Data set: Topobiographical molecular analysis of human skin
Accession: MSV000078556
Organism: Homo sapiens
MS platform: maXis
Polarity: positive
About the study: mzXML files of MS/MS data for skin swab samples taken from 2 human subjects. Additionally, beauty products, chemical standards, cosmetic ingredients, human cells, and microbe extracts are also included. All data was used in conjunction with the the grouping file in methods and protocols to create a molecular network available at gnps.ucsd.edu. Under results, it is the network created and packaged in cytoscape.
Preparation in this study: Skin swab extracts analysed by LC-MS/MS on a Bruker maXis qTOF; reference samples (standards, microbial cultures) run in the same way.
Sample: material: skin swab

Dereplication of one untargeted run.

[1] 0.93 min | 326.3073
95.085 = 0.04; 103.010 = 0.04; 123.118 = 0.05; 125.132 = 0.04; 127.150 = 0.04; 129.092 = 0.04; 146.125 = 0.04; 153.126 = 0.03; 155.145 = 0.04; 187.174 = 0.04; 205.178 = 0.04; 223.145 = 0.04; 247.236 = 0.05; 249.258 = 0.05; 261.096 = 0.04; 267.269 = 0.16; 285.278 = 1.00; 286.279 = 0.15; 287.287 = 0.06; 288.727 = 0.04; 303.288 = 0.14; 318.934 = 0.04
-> Ion formula C20H40NO2+; adduct and structure open.
Assigned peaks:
- 95.085 C7H11+
- 123.118 C9H15+
- 129.092 C7H13O2+
- 249.258 C18H33+
- 267.269 C18H35O+
- 285.278 C18H37O2+

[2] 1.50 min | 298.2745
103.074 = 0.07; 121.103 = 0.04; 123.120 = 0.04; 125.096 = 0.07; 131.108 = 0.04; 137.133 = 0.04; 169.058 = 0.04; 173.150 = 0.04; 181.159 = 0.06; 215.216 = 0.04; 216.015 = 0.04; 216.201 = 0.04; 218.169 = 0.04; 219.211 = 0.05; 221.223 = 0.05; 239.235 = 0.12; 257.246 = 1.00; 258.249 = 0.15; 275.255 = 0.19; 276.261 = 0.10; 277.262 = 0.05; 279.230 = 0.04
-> Ion formula C18H36NO2+; adduct and structure open.
Assigned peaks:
- 103.074 C5H11O2+
- 125.096 C8H13O+
- 181.159 C12H21O+
- 219.211 C16H27+
- 221.223 C16H29+
- 239.235 C16H31O+
- 257.246 C16H33O2+

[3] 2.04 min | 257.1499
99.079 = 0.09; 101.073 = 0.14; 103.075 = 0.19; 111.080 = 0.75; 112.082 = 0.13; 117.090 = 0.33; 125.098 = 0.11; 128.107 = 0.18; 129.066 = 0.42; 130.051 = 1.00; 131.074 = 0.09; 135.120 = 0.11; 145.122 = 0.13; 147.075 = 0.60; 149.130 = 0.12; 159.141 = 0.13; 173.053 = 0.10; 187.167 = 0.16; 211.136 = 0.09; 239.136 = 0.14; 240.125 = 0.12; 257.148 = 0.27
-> Ion formula C12H21N2O4+; adduct and structure open. Class: Carboxylic acids and derivatives.
Assigned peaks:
- 99.079 C6H11O+
- 103.075 C5H11O2+
- 111.080 C7H11O+
- 117.090 C6H13O2+
- 128.107 C7H14NO+
- 129.066 C5H9N2O2+
- 130.051 C5H8NO3+
- 145.122 C8H17O2+
- 147.075 C5H11N2O3+
- 149.130 C11H17+
- 173.053 C6H9N2O4+
- 239.136 C12H19N2O3+
- 257.148 precursor
